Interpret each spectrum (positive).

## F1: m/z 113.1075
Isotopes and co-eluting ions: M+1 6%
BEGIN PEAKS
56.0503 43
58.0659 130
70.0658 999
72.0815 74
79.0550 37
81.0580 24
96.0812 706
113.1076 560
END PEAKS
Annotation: Likely formula C6H12N2 ([M+H]+, ion C6H13N2+). Retention 14.3 min. CE 35.
Assigned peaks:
  56.0503 = C3H6N+ loss of C3H7N
  58.0659 = C3H8N+ loss of C3H5N
  70.0658 = C4H8N+ loss of C2H5N
  72.0815 = C4H10N+ loss of C2H3N
  96.0812 = C6H10N+ loss of NH3
  113.1076 = C6H13N2+ (precursor)

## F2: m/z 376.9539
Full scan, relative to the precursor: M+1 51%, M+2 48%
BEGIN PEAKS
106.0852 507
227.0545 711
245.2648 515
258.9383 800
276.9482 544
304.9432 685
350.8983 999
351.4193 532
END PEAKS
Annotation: No confident match or formula. Retention 14.4 min. CE 35.

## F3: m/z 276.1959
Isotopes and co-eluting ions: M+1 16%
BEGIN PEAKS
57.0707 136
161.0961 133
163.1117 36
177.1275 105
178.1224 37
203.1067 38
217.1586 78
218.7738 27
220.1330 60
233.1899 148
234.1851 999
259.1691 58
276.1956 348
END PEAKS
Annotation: Composition C17H26NO2+; not identified further. Retention 14.4 min. CE 35.
Assigned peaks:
  57.0707 = C4H9+
  161.0961 = C11H13O+ loss of C6H13NO
  177.1275 = C12H17O+ loss of C5H9NO
  217.1586 = C15H21O+ loss of C2H5NO
  220.1330 = C13H18NO2+ loss of C4H8
  233.1899 = C16H25O+ loss of HNCO
  234.1851 = C15H24NO+ loss of C2H2O
  259.1691 = C17H23O2+ loss of NH3
  276.1956 = C17H26NO2+ (precursor)

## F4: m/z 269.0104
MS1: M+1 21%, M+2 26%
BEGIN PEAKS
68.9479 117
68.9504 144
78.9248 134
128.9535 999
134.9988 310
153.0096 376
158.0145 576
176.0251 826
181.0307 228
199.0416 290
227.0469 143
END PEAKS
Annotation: No confident match or formula. Retention 14.4 min. CE 35.

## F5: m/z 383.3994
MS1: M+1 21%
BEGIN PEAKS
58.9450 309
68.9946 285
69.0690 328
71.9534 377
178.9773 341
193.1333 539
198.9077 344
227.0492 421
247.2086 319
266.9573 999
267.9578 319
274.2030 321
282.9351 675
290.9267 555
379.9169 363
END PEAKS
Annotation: Unknown. Retention 14.5 min. CE 35.

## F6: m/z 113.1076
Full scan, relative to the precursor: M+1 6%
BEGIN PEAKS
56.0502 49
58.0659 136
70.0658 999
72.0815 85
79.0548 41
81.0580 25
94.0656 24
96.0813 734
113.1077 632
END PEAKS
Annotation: Likely formula C6H12N2 ([M+H]+, ion C6H13N2+). Retention 14.5 min. CE 35.
Assigned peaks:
  56.0502 = C3H6N+ loss of C3H7N
  58.0659 = C3H8N+ loss of C3H5N
  70.0658 = C4H8N+ loss of C2H5N
  72.0815 = C4H10N+ loss of C2H3N
  96.0813 = C6H10N+ loss of NH3
  113.1077 = C6H13N2+ (precursor)

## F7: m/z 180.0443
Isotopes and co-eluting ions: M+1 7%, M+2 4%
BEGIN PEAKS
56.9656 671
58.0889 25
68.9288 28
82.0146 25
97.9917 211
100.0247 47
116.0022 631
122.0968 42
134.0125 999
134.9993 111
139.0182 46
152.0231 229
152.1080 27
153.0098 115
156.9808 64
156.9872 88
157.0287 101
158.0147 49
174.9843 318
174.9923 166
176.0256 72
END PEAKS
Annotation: Unassigned. Retention 14.6 min. CE 35.

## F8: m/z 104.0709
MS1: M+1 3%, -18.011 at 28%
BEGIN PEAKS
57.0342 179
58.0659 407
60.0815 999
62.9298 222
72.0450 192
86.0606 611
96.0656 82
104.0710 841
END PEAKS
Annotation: Likely formula C4H9NO2 ([M+H]+, ion C4H10NO2+). Retention 14.6 min. CE 35.
Candidates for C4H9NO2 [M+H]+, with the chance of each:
  3-aminoisobutanoic acid, CC(CN)C(=O)O: 46%
  not listed: 54%
Assigned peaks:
  57.0342 = C3H5O+ loss of CH5NO
  58.0659 = C3H8N+ loss of CH2O2
  60.0815 = C3H10N+ loss of CO2
  72.0450 = C3H6NO+ loss of CH4O
  86.0606 = C4H8NO+ loss of H2O
  104.0710 = C4H10NO2+ (precursor)

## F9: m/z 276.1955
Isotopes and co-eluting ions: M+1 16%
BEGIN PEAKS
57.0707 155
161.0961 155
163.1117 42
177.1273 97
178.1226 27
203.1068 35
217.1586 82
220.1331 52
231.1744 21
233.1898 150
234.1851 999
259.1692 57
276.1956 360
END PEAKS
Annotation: Composition C17H26NO2+; not identified further. Retention 14.6 min. CE 35.
Candidates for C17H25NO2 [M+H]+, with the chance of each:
  CC(C)(C)c1cc(C2CC(=O)N2)cc(C(C)(C)C)c1O (in silico): 10%
  3-(3,5-ditert-butyl-2-hydroxyphenyl)prop-2-enamide, CC(C)(C)c1cc(C=CC(N)=O)c(O)c(C(C)(C)C)c1: 3%
  not listed: 87%
Assigned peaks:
  57.0707 = C4H9+
  161.0961 = C11H13O+ loss of C6H13NO
  163.1117 = C11H15O+ loss of C6H11NO
  177.1273 = C12H17O+ loss of C5H9NO
  217.1586 = C15H21O+ loss of C2H5NO
  220.1331 = C13H18NO2+ loss of C4H8
  233.1898 = C16H25O+ loss of HNCO
  234.1851 = C15H24NO+ loss of C2H2O
  259.1692 = C17H23O2+ loss of NH3
  276.1956 = C17H26NO2+ (precursor)

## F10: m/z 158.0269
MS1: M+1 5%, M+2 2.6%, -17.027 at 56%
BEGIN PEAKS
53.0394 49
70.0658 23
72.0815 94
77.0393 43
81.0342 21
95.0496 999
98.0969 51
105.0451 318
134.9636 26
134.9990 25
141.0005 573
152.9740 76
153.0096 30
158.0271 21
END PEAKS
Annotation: [M+H]+ of Benzenesulfonamide (C6H7NO2S); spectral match. c1ccc(S(=N)(=O)O)cc1. Retention 14.6 min. CE 35.
Assigned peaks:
  53.0394 = C4H5+ loss of C2H3NO2S
  77.0393 = C6H5+ phenyl
  81.0342 = C5H5O+ loss of CH3NOS
  95.0496 = C6H7O+ loss of HNOS
  141.0005 = C6H5O2S+ loss of NH3
  158.0271 = C6H8NO2S+ (precursor)

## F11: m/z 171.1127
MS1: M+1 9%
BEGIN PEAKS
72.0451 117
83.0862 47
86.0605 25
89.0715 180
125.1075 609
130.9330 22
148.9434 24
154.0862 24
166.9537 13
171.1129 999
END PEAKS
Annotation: Composition C8H15N2O2+; not identified further. Class: Carboxylic acids and derivatives. Retention 14.7 min. CE 35.
Assigned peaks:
  72.0451 = C3H6NO+ loss of C5H9NO
  83.0862 = C6H11+ loss of C2H4N2O2
  86.0605 = C4H8NO+ loss of C4H7NO
  89.0715 = C3H9N2O+ loss of C5H6O
  125.1075 = C7H13N2+ loss of CH2O2
  171.1129 = C8H15N2O2+ (precursor)

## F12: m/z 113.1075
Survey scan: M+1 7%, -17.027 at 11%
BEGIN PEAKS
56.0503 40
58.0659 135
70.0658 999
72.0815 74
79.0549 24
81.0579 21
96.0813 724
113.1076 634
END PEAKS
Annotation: Likely formula C6H12N2 ([M+H]+, ion C6H13N2+). Retention 14.7 min. CE 35.
Assigned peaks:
  58.0659 = C3H8N+ loss of C3H5N
  70.0658 = C4H8N+ loss of C2H5N
  72.0815 = C4H10N+ loss of C2H3N
  96.0813 = C6H10N+ loss of NH3
  113.1076 = C6H13N2+ (precursor)

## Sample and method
Instrument: Q Exactive
Material: standard mix of compounds in water
Method: HILIC positive mode DDA
Run type: standard
Run details: sample source: Standards; chromatography: HILIC; SeQuant ZIC- pHILIC (150 x 2.1mm,5um)
Project: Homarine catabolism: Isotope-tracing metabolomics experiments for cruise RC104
